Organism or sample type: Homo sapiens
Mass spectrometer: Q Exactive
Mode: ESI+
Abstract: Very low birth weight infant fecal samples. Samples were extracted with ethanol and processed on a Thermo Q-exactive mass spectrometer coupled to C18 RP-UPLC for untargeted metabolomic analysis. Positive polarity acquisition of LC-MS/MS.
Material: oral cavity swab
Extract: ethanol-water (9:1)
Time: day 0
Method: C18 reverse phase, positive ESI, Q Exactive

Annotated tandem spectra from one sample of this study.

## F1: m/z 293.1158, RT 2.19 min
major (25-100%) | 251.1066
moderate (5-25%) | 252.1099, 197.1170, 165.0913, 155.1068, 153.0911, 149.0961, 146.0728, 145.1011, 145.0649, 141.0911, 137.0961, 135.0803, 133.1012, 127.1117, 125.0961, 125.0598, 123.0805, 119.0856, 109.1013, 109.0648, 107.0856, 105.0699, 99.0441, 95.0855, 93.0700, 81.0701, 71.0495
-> Composition C19H17O3+; not identified further. (p = 1.00).
Peaks:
  m/z 71.0495 C4H7O+
  m/z 81.0701 C6H9+
  m/z 93.0700 C7H9+
  m/z 95.0855 C7H11+
  m/z 99.0441 C5H7O2+
  m/z 105.0699 C8H9+
  m/z 107.0856 C8H11+
  m/z 109.0648 C7H9O+
  m/z 119.0856 C9H11+
  m/z 125.0598 C7H9O2+
  m/z 145.0649 C10H9O+
  m/z 145.1011 C11H13+
  m/z 146.0728 C10H10O+•
  m/z 251.1066 C17H15O2+ (C2H2O lost)

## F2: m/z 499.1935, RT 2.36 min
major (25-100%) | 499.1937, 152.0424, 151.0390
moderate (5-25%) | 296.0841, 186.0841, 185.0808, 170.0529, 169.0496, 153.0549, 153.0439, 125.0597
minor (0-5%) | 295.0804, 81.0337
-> Likely formula C25H32O9 ([M+Na]+, ion C25H32NaO9+). This ion alone may not settle the call. (p = 0.92).
Peaks:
  m/z 81.0337 C5H5O+
  m/z 125.0597 C7H9O2+
  m/z 151.0390 C8H7O3+
  m/z 153.0549 C8H9O3+
  m/z 169.0496 C8H9O4+
  m/z 185.0808 C9H13O4+
  m/z 499.1937 precursor

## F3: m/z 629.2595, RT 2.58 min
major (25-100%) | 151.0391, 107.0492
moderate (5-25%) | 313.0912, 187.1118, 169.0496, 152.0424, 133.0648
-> Composition C33H41O12+; not identified further. (p = 0.96).
Peaks:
  m/z 107.0492 C7H7O+
  m/z 133.0648 C9H9O+
  m/z 151.0391 C8H7O3+
  m/z 169.0496 C8H9O4+
  m/z 187.1118 C13H15O+
  m/z 313.0912 C14H17O8+

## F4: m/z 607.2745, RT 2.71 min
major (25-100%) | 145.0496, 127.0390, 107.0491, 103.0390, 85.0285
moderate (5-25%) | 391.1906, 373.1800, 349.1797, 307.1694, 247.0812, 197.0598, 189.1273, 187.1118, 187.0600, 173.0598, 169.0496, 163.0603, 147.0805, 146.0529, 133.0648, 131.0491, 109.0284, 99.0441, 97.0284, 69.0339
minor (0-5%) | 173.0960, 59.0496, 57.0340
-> Likely formula C31H42O12 ([M+H]+, ion C31H43O12+). (p = 0.90).
Ranked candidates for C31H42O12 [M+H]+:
  CC(O)(CC(=O)O)CC(=O)OCC1OC(OC(CCCCc2ccc(O)cc2)CCc2ccc(O)cc2)C(O)C(O)C1O (in silico) (0.13)
  something else (0.87)
Peaks:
  m/z 57.0340 C3H5O+
  m/z 59.0496 C3H7O+
  m/z 69.0339 C4H5O+
  m/z 85.0285 C4H5O2+
  m/z 97.0284 C5H5O2+
  m/z 99.0441 C5H7O2+
  m/z 103.0390 C4H7O3+
  m/z 107.0491 C7H7O+
  m/z 109.0284 C6H5O2+
  m/z 127.0390 C6H7O3+
  m/z 131.0491 C9H7O+
  m/z 133.0648 C9H9O+
  m/z 145.0496 C6H9O4+
  m/z 147.0805 C10H11O+
  m/z 163.0603 C6H11O5+
  m/z 169.0496 C8H9O4+
  m/z 173.0598 C11H9O2+
  m/z 173.0960 C12H13O+
  m/z 187.0600 C8H11O5+
  m/z 187.1118 C13H15O+
  m/z 189.1273 C13H17O+
  m/z 197.0598 C13H9O2+
  m/z 247.0812 C10H15O7+
  m/z 307.1694 C21H23O2+
  m/z 349.1797 C23H25O3+

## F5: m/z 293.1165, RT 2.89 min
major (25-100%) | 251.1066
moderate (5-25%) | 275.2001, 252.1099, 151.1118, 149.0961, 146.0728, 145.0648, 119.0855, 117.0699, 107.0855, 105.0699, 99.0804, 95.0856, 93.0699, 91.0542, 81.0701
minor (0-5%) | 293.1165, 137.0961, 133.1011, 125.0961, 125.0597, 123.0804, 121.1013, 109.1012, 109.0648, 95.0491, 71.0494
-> Composition C19H17O3+; not identified further. (p = 1.00).
Peaks:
  m/z 71.0494 C4H7O+
  m/z 81.0701 C6H9+
  m/z 91.0542 C7H7+
  m/z 93.0699 C7H9+
  m/z 95.0491 C6H7O+
  m/z 95.0856 C7H11+
  m/z 105.0699 C8H9+
  m/z 107.0855 C8H11+
  m/z 109.0648 C7H9O+
  m/z 117.0699 C9H9+
  m/z 119.0855 C9H11+
  m/z 125.0597 C7H9O2+
  m/z 145.0648 C10H9O+
  m/z 146.0728 C10H10O+•
  m/z 251.1066 C17H15O2+ (C2H2O lost)
  m/z 293.1165 precursor

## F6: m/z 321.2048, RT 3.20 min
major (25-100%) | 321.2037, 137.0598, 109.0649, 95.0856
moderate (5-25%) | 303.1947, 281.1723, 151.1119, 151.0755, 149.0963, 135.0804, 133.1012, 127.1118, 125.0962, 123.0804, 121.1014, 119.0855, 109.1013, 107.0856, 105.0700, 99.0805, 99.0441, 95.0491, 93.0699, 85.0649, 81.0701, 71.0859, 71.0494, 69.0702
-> Likely formula C19H28O4 ([M+H]+, ion C19H29O4+). (p = 0.80).
Peaks:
  m/z 69.0702 C5H9+
  m/z 71.0494 C4H7O+
  m/z 71.0859 C5H11+
  m/z 81.0701 C6H9+
  m/z 85.0649 C5H9O+
  m/z 93.0699 C7H9+
  m/z 95.0491 C6H7O+
  m/z 95.0856 C7H11+
  m/z 99.0441 C5H7O2+
  m/z 99.0805 C6H11O+
  m/z 105.0700 C8H9+
  m/z 107.0856 C8H11+
  m/z 109.0649 C7H9O+
  m/z 109.1013 C8H13+
  m/z 119.0855 C9H11+
  m/z 127.1118 C8H15O+
  m/z 133.1012 C10H13+
  m/z 137.0598 C8H9O2+
  m/z 149.0963 C10H13O+
  m/z 151.0755 C9H11O2+
  m/z 151.1119 C10H15O+
  m/z 303.1947 C19H27O3+ (H2O lost)
  m/z 321.2037 precursor

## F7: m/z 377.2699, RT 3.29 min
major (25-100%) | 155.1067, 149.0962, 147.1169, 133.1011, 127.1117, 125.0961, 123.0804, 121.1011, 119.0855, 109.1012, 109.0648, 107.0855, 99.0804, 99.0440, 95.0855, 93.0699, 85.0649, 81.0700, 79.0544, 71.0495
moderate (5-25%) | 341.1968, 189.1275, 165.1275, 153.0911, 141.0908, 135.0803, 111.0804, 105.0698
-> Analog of 6-Oxocativic acid (CC1=CC(=O)C2C(C)(C)CCCC2(C)C1CCC(C)CC(=O)O); mass difference +56.0262, +C3H4O. (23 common, 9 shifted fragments) That gives C23H36O4 ([M+H]+). The formula is firmer than the structure.
Peaks:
  m/z 71.0495 C4H7O+
  m/z 79.0544 C6H7+
  m/z 81.0700 C6H9+
  m/z 85.0649 C5H9O+
  m/z 93.0699 C7H9+
  m/z 95.0855 C7H11+
  m/z 99.0440 C5H7O2+
  m/z 99.0804 C6H11O+
  m/z 105.0698 C8H9+
  m/z 107.0855 C8H11+
  m/z 109.0648 C7H9O+
  m/z 109.1012 C8H13+
  m/z 111.0804 C7H11O+
  m/z 119.0855 C9H11+
  m/z 133.1011 C10H13+
  m/z 141.0908 C8H13O2+
  m/z 147.1169 C11H15+
  m/z 149.0962 C10H13O+
  m/z 153.0911 C9H13O2+
  m/z 165.1275 C11H17O+
  m/z 189.1275 C13H17O+

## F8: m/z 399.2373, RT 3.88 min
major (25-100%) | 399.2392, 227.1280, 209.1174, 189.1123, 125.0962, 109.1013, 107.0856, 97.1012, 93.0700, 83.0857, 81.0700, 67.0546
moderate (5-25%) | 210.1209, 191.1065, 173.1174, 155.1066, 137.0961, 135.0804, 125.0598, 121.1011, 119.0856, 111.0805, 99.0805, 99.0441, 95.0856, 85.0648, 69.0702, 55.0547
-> Composition C21H35O7+; not identified further. (p = 0.94).
Peaks:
  m/z 55.0547 C4H7+
  m/z 67.0546 C5H7+
  m/z 69.0702 C5H9+
  m/z 81.0700 C6H9+
  m/z 83.0857 C6H11+
  m/z 85.0648 C5H9O+
  m/z 93.0700 C7H9+
  m/z 95.0856 C7H11+
  m/z 97.1012 C7H13+
  m/z 99.0441 C5H7O2+
  m/z 99.0805 C6H11O+
  m/z 107.0856 C8H11+
  m/z 109.1013 C8H13+
  m/z 111.0805 C7H11O+
  m/z 119.0856 C9H11+
  m/z 125.0598 C7H9O2+
  m/z 137.0961 C9H13O+
  m/z 155.1066 C9H15O2+
  m/z 173.1174 C9H17O3+
  m/z 189.1123 C9H17O4+
  m/z 191.1065 C12H15O2+
  m/z 209.1174 C12H17O3+
  m/z 227.1280 C12H19O4+
  m/z 399.2392 precursor

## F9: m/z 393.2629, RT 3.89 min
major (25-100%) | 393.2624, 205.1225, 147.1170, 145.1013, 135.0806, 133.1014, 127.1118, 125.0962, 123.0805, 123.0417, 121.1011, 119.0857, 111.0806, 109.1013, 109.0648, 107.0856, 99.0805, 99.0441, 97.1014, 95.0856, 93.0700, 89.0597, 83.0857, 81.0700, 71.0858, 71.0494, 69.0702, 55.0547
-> Best ion formula, uncertain: C23H37O5+. (p = 0.89).
Peaks:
  m/z 55.0547 C4H7+
  m/z 69.0702 C5H9+
  m/z 71.0494 C4H7O+
  m/z 71.0858 C5H11+
  m/z 81.0700 C6H9+
  m/z 83.0857 C6H11+
  m/z 93.0700 C7H9+
  m/z 95.0856 C7H11+
  m/z 97.1014 C7H13+
  m/z 99.0441 C5H7O2+
  m/z 99.0805 C6H11O+
  m/z 107.0856 C8H11+
  m/z 109.0648 C7H9O+
  m/z 109.1013 C8H13+
  m/z 111.0806 C7H11O+
  m/z 119.0857 C9H11+
  m/z 127.1118 C8H15O+
  m/z 133.1014 C10H13+
  m/z 145.1013 C11H13+
  m/z 147.1170 C11H15+
  m/z 205.1225 C13H17O2+
  m/z 393.2624 precursor

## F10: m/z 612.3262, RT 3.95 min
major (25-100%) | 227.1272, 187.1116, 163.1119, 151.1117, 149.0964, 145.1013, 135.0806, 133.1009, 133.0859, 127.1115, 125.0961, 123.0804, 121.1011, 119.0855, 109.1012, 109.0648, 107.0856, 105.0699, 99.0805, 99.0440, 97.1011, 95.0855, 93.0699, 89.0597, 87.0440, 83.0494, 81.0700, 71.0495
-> Composition C29H52NNaO9P+; not identified further. This ion alone may not settle the call. (p = 0.94).
Peaks:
  m/z 71.0495 C4H7O+
  m/z 81.0700 C6H9+
  m/z 83.0494 C5H7O+
  m/z 87.0440 C4H7O2+
  m/z 89.0597 C4H9O2+
  m/z 93.0699 C7H9+
  m/z 95.0855 C7H11+
  m/z 97.1011 C7H13+
  m/z 99.0440 C5H7O2+
  m/z 99.0805 C6H11O+
  m/z 105.0699 C8H9+
  m/z 107.0856 C8H11+
  m/z 109.0648 C7H9O+
  m/z 109.1012 C8H13+
  m/z 119.0855 C9H11+
  m/z 127.1115 C8H15O+
  m/z 133.0859 C6H13O3+
  m/z 133.1009 C10H13+
  m/z 145.1013 C11H13+
  m/z 149.0964 C10H13O+
  m/z 151.1117 C10H15O+
  m/z 163.1119 C11H15O+
  m/z 187.1116 C13H15O+
  m/z 227.1272 C12H19O4+

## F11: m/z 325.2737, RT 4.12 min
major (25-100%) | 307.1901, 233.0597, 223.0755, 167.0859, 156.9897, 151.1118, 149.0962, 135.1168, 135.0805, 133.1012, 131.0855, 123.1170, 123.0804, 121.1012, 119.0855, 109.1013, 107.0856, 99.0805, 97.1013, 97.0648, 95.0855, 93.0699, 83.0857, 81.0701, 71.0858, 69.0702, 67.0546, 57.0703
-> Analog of FA 18:2; mass difference +44.0262, +C2H4O. (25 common, 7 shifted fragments) That gives C20H36O3 ([M+H]+). The scaffold is a hypothesis.
Peaks:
  m/z 57.0703 C4H9+
  m/z 67.0546 C5H7+
  m/z 69.0702 C5H9+
  m/z 71.0858 C5H11+
  m/z 81.0701 C6H9+
  m/z 83.0857 C6H11+
  m/z 93.0699 C7H9+
  m/z 95.0855 C7H11+
  m/z 97.0648 C6H9O+
  m/z 97.1013 C7H13+
  m/z 99.0805 C6H11O+
  m/z 107.0856 C8H11+
  m/z 109.1013 C8H13+
  m/z 119.0855 C9H11+
  m/z 123.1170 C9H15+
  m/z 131.0855 C10H11+
  m/z 133.1012 C10H13+
  m/z 135.1168 C10H15+
  m/z 149.0962 C10H13O+
  m/z 151.1118 C10H15O+

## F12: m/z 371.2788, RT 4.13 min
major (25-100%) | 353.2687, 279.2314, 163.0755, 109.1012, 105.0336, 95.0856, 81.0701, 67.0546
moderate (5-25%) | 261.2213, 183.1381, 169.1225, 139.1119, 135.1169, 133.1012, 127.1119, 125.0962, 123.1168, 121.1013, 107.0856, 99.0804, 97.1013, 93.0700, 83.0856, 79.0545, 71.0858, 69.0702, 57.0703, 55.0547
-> Likely formula C21H38O5 ([M+H]+, ion C21H39O5+). (p = 0.81).
Peaks:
  m/z 55.0547 C4H7+
  m/z 57.0703 C4H9+
  m/z 67.0546 C5H7+
  m/z 69.0702 C5H9+
  m/z 71.0858 C5H11+
  m/z 79.0545 C6H7+
  m/z 81.0701 C6H9+
  m/z 83.0856 C6H11+
  m/z 93.0700 C7H9+
  m/z 95.0856 C7H11+
  m/z 97.1013 C7H13+
  m/z 99.0804 C6H11O+
  m/z 105.0336 C7H5O+
  m/z 107.0856 C8H11+
  m/z 109.1012 C8H13+
  m/z 123.1168 C9H15+
  m/z 127.1119 C8H15O+
  m/z 133.1012 C10H13+
  m/z 135.1169 C10H15+
  m/z 139.1119 C9H15O+
  m/z 163.0755 C10H11O2+
  m/z 169.1225 C10H17O2+
  m/z 183.1381 C11H19O2+
  m/z 261.2213 C18H29O+
  m/z 279.2314 C18H31O2+ (C3H8O3 lost)
  m/z 353.2687 C21H37O4+ (H2O lost)

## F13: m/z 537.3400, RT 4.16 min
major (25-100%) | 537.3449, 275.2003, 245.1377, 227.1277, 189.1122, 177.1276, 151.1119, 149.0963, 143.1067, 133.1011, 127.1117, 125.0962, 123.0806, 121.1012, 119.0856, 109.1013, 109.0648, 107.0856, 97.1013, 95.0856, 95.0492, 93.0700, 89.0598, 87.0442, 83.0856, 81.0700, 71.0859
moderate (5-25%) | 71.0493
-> Composition C30H49O8+; not identified further. (p = 0.93).
Peaks:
  m/z 71.0493 C4H7O+
  m/z 71.0859 C5H11+
  m/z 81.0700 C6H9+
  m/z 83.0856 C6H11+
  m/z 87.0442 C4H7O2+
  m/z 93.0700 C7H9+
  m/z 95.0492 C6H7O+
  m/z 95.0856 C7H11+
  m/z 97.1013 C7H13+
  m/z 107.0856 C8H11+
  m/z 109.0648 C7H9O+
  m/z 109.1013 C8H13+
  m/z 119.0856 C9H11+
  m/z 127.1117 C8H15O+
  m/z 133.1011 C10H13+
  m/z 143.1067 C8H15O2+
  m/z 149.0963 C10H13O+
  m/z 151.1119 C10H15O+
  m/z 177.1276 C12H17O+
  m/z 189.1122 C9H17O4+
  m/z 227.1277 C12H19O4+
  m/z 245.1377 C12H21O5+
  m/z 275.2003 C18H27O2+
  m/z 537.3449 precursor

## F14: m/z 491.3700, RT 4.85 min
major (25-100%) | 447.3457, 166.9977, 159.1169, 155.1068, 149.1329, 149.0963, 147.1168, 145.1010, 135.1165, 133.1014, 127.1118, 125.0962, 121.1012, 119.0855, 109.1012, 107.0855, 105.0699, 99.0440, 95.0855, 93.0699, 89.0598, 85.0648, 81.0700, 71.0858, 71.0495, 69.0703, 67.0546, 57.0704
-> Composition C30H51O5+; not identified further. (p = 1.00).
Peaks:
  m/z 57.0704 C4H9+
  m/z 67.0546 C5H7+
  m/z 69.0703 C5H9+
  m/z 71.0495 C4H7O+
  m/z 71.0858 C5H11+
  m/z 81.0700 C6H9+
  m/z 85.0648 C5H9O+
  m/z 93.0699 C7H9+
  m/z 95.0855 C7H11+
  m/z 99.0440 C5H7O2+
  m/z 105.0699 C8H9+
  m/z 107.0855 C8H11+
  m/z 109.1012 C8H13+
  m/z 119.0855 C9H11+
  m/z 127.1118 C8H15O+
  m/z 133.1014 C10H13+
  m/z 135.1165 C10H15+
  m/z 145.1010 C11H13+
  m/z 147.1168 C11H15+
  m/z 149.0963 C10H13O+
  m/z 149.1329 C11H17+
  m/z 155.1068 C9H15O2+
  m/z 159.1169 C12H15+
  m/z 447.3457 C28H47O4+ (C2H4O lost)

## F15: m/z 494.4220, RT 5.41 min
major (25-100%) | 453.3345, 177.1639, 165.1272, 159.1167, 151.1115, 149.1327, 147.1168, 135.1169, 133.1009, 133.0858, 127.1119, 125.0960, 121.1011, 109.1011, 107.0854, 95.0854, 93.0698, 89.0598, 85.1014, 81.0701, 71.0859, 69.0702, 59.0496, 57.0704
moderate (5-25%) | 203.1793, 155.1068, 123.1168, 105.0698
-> Composition C30H56NO4+; not identified further. This ion alone may not settle the call. (p = 0.91).
Peaks:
  m/z 57.0704 C4H9+
  m/z 59.0496 C3H7O+
  m/z 69.0702 C5H9+
  m/z 71.0859 C5H11+
  m/z 81.0701 C6H9+
  m/z 85.1014 C6H13+
  m/z 93.0698 C7H9+
  m/z 95.0854 C7H11+
  m/z 105.0698 C8H9+
  m/z 107.0854 C8H11+
  m/z 109.1011 C8H13+
  m/z 123.1168 C9H15+
  m/z 127.1119 C8H15O+
  m/z 133.1009 C10H13+
  m/z 135.1169 C10H15+
  m/z 147.1168 C11H15+
  m/z 149.1327 C11H17+
  m/z 151.1115 C10H15O+
  m/z 155.1068 C9H15O2+
  m/z 159.1167 C12H15+
  m/z 165.1272 C11H17O+
  m/z 177.1639 C13H21+
  m/z 203.1793 C15H23+
